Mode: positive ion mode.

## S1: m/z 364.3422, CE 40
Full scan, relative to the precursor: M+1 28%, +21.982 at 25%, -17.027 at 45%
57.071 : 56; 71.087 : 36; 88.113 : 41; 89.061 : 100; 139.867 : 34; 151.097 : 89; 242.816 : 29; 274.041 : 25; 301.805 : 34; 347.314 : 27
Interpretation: Composition C20H46NO4+; not identified further. Class: Organooxygen compounds. (p = 0.91). Retention 2.9 min.
Fragment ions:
- 151.097 = C6H15O4+
- 71.087 = C5H11+
- 57.071 = C4H9+

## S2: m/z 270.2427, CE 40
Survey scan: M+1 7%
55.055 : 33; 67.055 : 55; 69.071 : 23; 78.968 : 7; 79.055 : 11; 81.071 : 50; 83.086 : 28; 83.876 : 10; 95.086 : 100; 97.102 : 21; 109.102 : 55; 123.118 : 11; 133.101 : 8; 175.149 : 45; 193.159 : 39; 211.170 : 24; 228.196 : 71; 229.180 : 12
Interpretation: Composition C16H32NO2+; not identified further. (p = 0.90). Retention 3.0 min.
Fragment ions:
- 211.170 = C13H23O2+ (C3H9N lost)
- 193.159 = C13H21O+ (C3H11NO lost)
- 175.149 = C13H19+ (C3H13NO2 lost)
- 133.101 = C10H13+ (C6H19NO2 lost)
- 123.118 = C9H15+ (C7H17NO2 lost)
- 109.102 = C8H13+ (C8H19NO2 lost)
- 97.102 = C7H13+ (C9H19NO2 lost)
- 95.086 = C7H11+ (C9H21NO2 lost)
- 83.086 = C6H11+ (C10H21NO2 lost)
- 81.071 = C6H9+ (C10H23NO2 lost)
- 79.055 = C6H7+ (C10H25NO2 lost)
- 69.071 = C5H9+
- 67.055 = C5H7+
- 55.055 = C4H7+

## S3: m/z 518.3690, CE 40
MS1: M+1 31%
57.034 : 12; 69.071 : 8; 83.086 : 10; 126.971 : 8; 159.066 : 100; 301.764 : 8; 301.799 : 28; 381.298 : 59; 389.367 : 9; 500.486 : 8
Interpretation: C27H52NO8+; most likely C27H48O8 as [M+NH4]+. No structure assigned. (p = 0.94). Retention 3.0 min.
Fragment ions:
- 159.066 = C7H11O4+
- 83.086 = C6H11+
- 69.071 = C5H9+
- 57.034 = C3H5O+
Structure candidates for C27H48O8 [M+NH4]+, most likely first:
- 2,3-diacetyloxypropyl 12-acetyloxyoctadecanoate, CCCCCCC(CCCCCCCCCCC(=O)OCC(COC(C)=O)OC(C)=O)OC(C)=O 0.45
- 1,3-diacetyloxypropan-2-yl 12-acetyloxyoctadecanoate, CCCCCCC(CCCCCCCCCCC(=O)OC(COC(C)=O)COC(C)=O)OC(C)=O 0.07
- CCCCCCCC(CCCCCCCCCC(=O)OCC(COC(C)=O)OC(C)=O)OC(C)=O 0.06
- 2,3-diacetyloxypropyl 9-acetyloxyoctadecanoate, CCCCCCCCCC(CCCCCCCC(=O)OCC(COC(C)=O)OC(C)=O)OC(C)=O 0.04
- 1,3-diacetyloxypropan-2-yl 10-acetyloxyoctadecanoate, CCCCCCCCC(CCCCCCCCC(=O)OC(COC(C)=O)COC(C)=O)OC(C)=O 0.03
- none of these 0.35

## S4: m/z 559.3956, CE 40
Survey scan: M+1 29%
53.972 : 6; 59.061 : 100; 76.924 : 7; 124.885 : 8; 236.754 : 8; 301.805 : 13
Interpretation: Composition C29H55N2O8+; not identified further. This ion alone may not settle the call. (p = 0.95). Retention 3.0 min.
Fragment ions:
- 59.061 = C2H7N2+

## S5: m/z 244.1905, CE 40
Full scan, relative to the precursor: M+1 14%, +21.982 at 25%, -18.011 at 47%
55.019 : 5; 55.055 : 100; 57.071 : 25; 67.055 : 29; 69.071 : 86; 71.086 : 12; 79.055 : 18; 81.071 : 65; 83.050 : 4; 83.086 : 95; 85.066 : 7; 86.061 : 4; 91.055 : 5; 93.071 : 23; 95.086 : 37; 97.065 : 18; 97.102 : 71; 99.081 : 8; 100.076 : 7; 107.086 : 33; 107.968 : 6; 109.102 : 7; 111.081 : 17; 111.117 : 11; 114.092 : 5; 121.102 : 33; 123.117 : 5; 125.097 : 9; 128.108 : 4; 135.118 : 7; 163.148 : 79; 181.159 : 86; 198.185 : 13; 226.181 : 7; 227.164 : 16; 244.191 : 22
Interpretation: Composition C13H26NO3+; not identified further. (p = 1.00). Retention 3.1 min.
Fragment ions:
- 244.191 = precursor
- 226.181 = C13H24NO2+ (H2O lost)
- 181.159 = C12H21O+ (CH5NO2 lost)
- 163.148 = C12H19+ (CH7NO3 lost)
- 135.118 = C10H15+ (C3H11NO3 lost)
- 128.108 = C7H14NO+ (C6H12O2 lost)
- 125.097 = C8H13O+ (C5H13NO2 lost)
- 123.117 = C9H15+ (C4H11NO3 lost)
- 121.102 = C9H13+ (C4H13NO3 lost)
- 114.092 = C6H12NO+ (C7H14O2 lost)
- 111.117 = C8H15+ (C5H11NO3 lost)
- 111.081 = C7H11O+ (C6H15NO2 lost)
- 109.102 = C8H13+ (C5H13NO3 lost)
- 107.086 = C8H11+ (C5H15NO3 lost)
- 100.076 = C5H10NO+ (C8H16O2 lost)
- 99.081 = C6H11O+ (C7H15NO2 lost)
- 97.102 = C7H13+ (C6H13NO3 lost)
- 97.065 = C6H9O+ (C7H17NO2 lost)
- 95.086 = C7H11+ (C6H15NO3 lost)
- 93.071 = C7H9+ (C6H17NO3 lost)
- 91.055 = C7H7+ (C6H19NO3 lost)
- 86.061 = C4H8NO+ (C9H18O2 lost)
- 85.066 = C5H9O+ (C8H17NO2 lost)
- 83.086 = C6H11+ (C7H15NO3 lost)
- 81.071 = C6H9+ (C7H17NO3 lost)
- 79.055 = C6H7+ (C7H19NO3 lost)
- 71.086 = C5H11+ (C8H15NO3 lost)
- 69.071 = C5H9+ (C8H17NO3 lost)
- 67.055 = C5H7+ (C8H19NO3 lost)
- 57.071 = C4H9+ (C9H17NO3 lost)
- 55.055 = C4H7+ (C9H19NO3 lost)
- 55.019 = C3H3O+ (C10H23NO2 lost)

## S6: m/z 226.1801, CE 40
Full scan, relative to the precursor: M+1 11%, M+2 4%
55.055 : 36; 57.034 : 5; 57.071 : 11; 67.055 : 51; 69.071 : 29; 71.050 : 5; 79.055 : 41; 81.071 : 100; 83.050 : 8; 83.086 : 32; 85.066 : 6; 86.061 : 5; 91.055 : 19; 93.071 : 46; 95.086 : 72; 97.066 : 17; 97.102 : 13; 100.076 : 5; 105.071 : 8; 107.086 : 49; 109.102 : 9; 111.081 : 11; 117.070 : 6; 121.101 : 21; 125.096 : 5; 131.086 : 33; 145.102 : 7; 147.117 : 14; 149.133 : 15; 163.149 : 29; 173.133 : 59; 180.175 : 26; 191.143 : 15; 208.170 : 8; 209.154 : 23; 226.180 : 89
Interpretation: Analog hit: Brassylic acid | O=C(O)CCCCCCCCCCCC(=O)O | [M+H-H2O]+ | delta -0.9840 | +HN -O. That gives C13H24NO2+. The link is tentative. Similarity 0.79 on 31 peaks. Retention 3.1 min.
Fragment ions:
- 226.180 = precursor
- 209.154 = C13H21O2+ (NH3 lost)
- 191.143 = C13H19O+ (H2O + NH3 lost)
- 173.133 = C13H17+ (2 H2O + NH3 lost)
- 163.149 = C12H19+ (CH5NO2 lost)
- 149.133 = C11H17+ (C2H7NO2 lost)
- 147.117 = C11H15+ (C2H9NO2 lost)
- 145.102 = C11H13+ (C2H11NO2 lost)
- 131.086 = C10H11+ (C3H13NO2 lost)
- 125.096 = C8H13O+ (C5H11NO lost)
- 121.101 = C9H13+ (C4H11NO2 lost)
- 117.070 = C9H9+ (C4H15NO2 lost)
- 111.081 = C7H11O+ (C6H13NO lost)
- 109.102 = C8H13+ (C5H11NO2 lost)
- 107.086 = C8H11+ (C5H13NO2 lost)
- 105.071 = C8H9+ (C5H15NO2 lost)
- 100.076 = C5H10NO+ (C8H14O lost)
- 97.102 = C7H13+ (C6H11NO2 lost)
- 97.066 = C6H9O+ (C7H15NO lost)
- 95.086 = C7H11+ (C6H13NO2 lost)
- 93.071 = C7H9+ (C6H15NO2 lost)
- 91.055 = C7H7+ (C6H17NO2 lost)
- 85.066 = C5H9O+ (C8H15NO lost)
- 83.086 = C6H11+ (C7H13NO2 lost)
- 83.050 = C5H7O+ (C8H17NO lost)
- 81.071 = C6H9+ (C7H15NO2 lost)
- 79.055 = C6H7+ (C7H17NO2 lost)

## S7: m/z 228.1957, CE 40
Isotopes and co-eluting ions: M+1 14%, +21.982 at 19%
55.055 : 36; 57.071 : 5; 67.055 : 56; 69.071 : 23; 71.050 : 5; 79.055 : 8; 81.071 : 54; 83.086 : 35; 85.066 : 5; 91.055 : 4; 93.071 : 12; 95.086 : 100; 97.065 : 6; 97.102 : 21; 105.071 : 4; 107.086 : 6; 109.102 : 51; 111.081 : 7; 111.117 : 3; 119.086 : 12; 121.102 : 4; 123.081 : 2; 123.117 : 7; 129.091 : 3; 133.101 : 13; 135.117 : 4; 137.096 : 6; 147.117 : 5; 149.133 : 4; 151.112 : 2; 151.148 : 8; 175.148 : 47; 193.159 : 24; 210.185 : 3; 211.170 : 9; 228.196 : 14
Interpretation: Composition C13H26NO2+; not identified further. (p = 1.00). Retention 3.1 min.
Fragment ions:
- 228.196 = precursor
- 193.159 = C13H21O+ (H2O + NH3 lost)
- 175.148 = C13H19+ (2 H2O + NH3 lost)
- 151.148 = C11H19+ (C2H7NO2 lost)
- 149.133 = C11H17+ (C2H9NO2 lost)
- 147.117 = C11H15+ (C2H11NO2 lost)
- 135.117 = C10H15+ (C3H11NO2 lost)
- 133.101 = C10H13+ (C3H13NO2 lost)
- 123.117 = C9H15+ (C4H11NO2 lost)
- 119.086 = C9H11+ (C4H15NO2 lost)
- 111.081 = C7H11O+ (C6H15NO lost)
- 109.102 = C8H13+ (C5H13NO2 lost)
- 107.086 = C8H11+ (C5H15NO2 lost)
- 105.071 = C8H9+ (C5H17NO2 lost)
- 97.102 = C7H13+ (C6H13NO2 lost)
- 97.065 = C6H9O+ (C7H17NO lost)
- 95.086 = C7H11+ (C6H15NO2 lost)
- 93.071 = C7H9+ (C6H17NO2 lost)
- 91.055 = C7H7+ (C6H19NO2 lost)
- 85.066 = C5H9O+ (C8H17NO lost)
- 83.086 = C6H11+ (C7H15NO2 lost)
- 81.071 = C6H9+ (C7H17NO2 lost)
- 79.055 = C6H7+ (C7H19NO2 lost)
- 71.050 = C4H7O+ (C9H19NO lost)
- 69.071 = C5H9+ (C8H17NO2 lost)
- 67.055 = C5H7+ (C8H19NO2 lost)
- 57.071 = C4H9+ (C9H17NO2 lost)
- 55.055 = C4H7+ (C9H19NO2 lost)

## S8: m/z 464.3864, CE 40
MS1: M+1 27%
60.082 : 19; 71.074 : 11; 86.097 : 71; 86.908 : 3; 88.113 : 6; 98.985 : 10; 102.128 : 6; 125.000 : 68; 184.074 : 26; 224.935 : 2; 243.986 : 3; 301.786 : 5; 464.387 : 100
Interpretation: Composition C25H55NO4P+; not identified further. (p = 1.00). Retention 3.1 min.
Fragment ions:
- 464.387 = precursor
- 184.074 = C5H15NO4P+
- 125.000 = C2H6O4P+
- 102.128 = C6H16N+
- 98.985 = H4O4P+
- 88.113 = C5H14N+
- 86.097 = C5H12N+
- 60.082 = C3H10N+

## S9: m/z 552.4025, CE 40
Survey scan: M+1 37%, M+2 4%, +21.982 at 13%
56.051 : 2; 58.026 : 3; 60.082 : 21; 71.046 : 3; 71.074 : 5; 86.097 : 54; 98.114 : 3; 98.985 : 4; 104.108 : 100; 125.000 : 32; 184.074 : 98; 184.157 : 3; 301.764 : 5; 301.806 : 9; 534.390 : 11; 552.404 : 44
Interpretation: Level 3: LPC 20:0 | C28H58NO7P | [M+H]+. Retention 3.1 min.
Fragment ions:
- 552.404 = precursor
- 184.074 = C5H15NO4P+
- 125.000 = C2H6O4P+
- 104.108 = C5H14NO+
- 86.097 = C5H12N+
- 60.082 = C3H10N+

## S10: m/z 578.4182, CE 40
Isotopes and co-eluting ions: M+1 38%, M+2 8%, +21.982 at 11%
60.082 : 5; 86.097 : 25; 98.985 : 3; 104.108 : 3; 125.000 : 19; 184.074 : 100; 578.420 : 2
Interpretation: [M+H]+ of LPC 22:1, C30H60NO7P (rule-based lipid annotation). Retention 3.1 min.
Fragment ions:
- 578.420 = precursor
- 184.074 = C5H15NO4P+
- 125.000 = C2H6O4P+
- 86.097 = C5H12N+
- 60.082 = C3H10N+

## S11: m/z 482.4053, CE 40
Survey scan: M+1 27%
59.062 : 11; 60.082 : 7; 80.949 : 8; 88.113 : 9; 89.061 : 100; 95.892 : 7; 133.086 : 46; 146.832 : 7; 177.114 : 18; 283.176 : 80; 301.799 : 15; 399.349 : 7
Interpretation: C25H56NO7+; most likely C25H52O7 as [M+NH4]+. No structure assigned. Class: Organooxygen compounds. (p = 0.91). Retention 3.1 min.
Fragment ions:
- 399.349 = C24H47O4+ (CH9NO3 lost)
Structure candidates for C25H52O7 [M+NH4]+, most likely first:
- CCCCCCCCCCCCCOCCOCCOCCOCCOCCOCCO 0.28
- CCCCCCCCCCCC(C)OCCOCCOCCOCCOCCOCCO (in silico) 0.06
- none of these 0.66

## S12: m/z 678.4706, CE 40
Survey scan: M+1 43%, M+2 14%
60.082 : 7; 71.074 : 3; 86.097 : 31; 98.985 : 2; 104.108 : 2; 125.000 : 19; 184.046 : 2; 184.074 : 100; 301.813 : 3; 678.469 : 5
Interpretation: Composition C35H69NO9P+; not identified further. Class: Glycerophospholipids. (p = 0.98). Retention 3.1 min.
Fragment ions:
- 678.469 = precursor
- 184.074 = C5H15NO4P+
- 125.000 = C2H6O4P+
- 86.097 = C5H12N+
- 60.082 = C3H10N+

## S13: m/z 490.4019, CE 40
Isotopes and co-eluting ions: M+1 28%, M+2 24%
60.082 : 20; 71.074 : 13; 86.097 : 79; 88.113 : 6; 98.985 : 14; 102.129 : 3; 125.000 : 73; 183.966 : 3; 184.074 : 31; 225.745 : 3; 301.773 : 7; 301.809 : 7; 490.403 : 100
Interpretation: Composition C27H57NO4P+; not identified further. Class: Organonitrogen compounds. (p = 0.98). Retention 3.2 min.
Fragment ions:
- 490.403 = precursor
- 184.074 = C5H15NO4P+
- 125.000 = C2H6O4P+
- 98.985 = H4O4P+
- 88.113 = C5H14N+
- 86.097 = C5H12N+
- 60.082 = C3H10N+
Structure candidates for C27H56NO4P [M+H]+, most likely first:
- [(Z)-docos-13-enyl] 2-(trimethylazaniumyl)ethyl phosphate, CCCCCCCCC=CCCCCCCCCCCCCOP(=O)([O-])OCC[N+](C)(C)C 0.16
- none of these 0.84

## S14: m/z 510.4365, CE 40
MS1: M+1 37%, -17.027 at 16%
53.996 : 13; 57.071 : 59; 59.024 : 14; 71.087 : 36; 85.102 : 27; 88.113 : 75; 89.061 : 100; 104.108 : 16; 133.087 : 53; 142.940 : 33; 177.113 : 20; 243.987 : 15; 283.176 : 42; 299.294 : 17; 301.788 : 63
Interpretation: Composition C27H60NO7+; not identified further. Class: Organooxygen compounds. (p = 0.99). Retention 3.2 min.
Fragment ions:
- 283.176 = C12H27O7+
- 85.102 = C6H13+
- 71.087 = C5H11+
- 57.071 = C4H9+

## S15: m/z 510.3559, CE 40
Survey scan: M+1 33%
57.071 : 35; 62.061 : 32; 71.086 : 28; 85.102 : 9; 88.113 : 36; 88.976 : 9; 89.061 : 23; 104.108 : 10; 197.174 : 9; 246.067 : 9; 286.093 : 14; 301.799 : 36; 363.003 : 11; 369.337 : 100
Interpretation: Level 3: LPE 20:0 | C25H52NO7P | [M+H]+. Retention 3.2 min.
Fragment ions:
- 88.113 = C5H14N+
- 85.102 = C6H13+
- 71.086 = C5H11+
- 62.061 = C2H8NO+
- 57.071 = C4H9+

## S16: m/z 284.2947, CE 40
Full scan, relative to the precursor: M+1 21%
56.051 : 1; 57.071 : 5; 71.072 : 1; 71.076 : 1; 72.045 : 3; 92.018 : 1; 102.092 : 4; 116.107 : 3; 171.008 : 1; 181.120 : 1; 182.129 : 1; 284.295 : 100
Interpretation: Composition C18H38NO+; not identified further. (p = 0.97). Retention 3.2 min.
Fragment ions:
- 284.295 = precursor
- 116.107 = C6H14NO+ (C12H24 lost)
- 102.092 = C5H12NO+ (C13H26 lost)
- 72.045 = C3H6NO+
- 57.071 = C4H9+
Structure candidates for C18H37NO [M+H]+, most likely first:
- N,N-dimethylhexadecanamide, CCCCCCCCCCCCCCCC(=O)N(C)C 0.43
- none of these 0.57

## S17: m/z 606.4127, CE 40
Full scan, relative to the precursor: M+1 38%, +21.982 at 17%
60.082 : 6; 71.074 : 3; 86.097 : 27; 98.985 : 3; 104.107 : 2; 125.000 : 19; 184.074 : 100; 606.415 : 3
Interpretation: C31H61NO8P+; most likely C31H60NO8P as [M+H]+. No structure assigned. Class: Glycerophospholipids. (p = 0.97). Retention 3.3 min.
Fragment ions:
- 606.415 = precursor
- 184.074 = C5H15NO4P+
- 125.000 = C2H6O4P+
- 86.097 = C5H12N+
- 60.082 = C3H10N+

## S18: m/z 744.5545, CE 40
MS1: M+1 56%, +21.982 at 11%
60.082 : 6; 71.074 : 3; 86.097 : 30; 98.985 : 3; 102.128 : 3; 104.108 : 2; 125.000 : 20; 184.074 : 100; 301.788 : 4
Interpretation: Composition C41H79NO8P+; not identified further. Class: Glycerophospholipids. (p = 0.99). Retention 3.3 min.
Fragment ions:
- 184.074 = C5H15NO4P+
- 125.000 = C2H6O4P+
- 86.097 = C5H12N+
- 60.082 = C3H10N+

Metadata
Organism: Homo sapiens
Mass spectrometer: Thermo Q Exactive HF hybrid Orbitrap
Treatment: mock infection (DMEM only)
Time: 4 days
Strain: A549
Material: A549 cells
Dataset: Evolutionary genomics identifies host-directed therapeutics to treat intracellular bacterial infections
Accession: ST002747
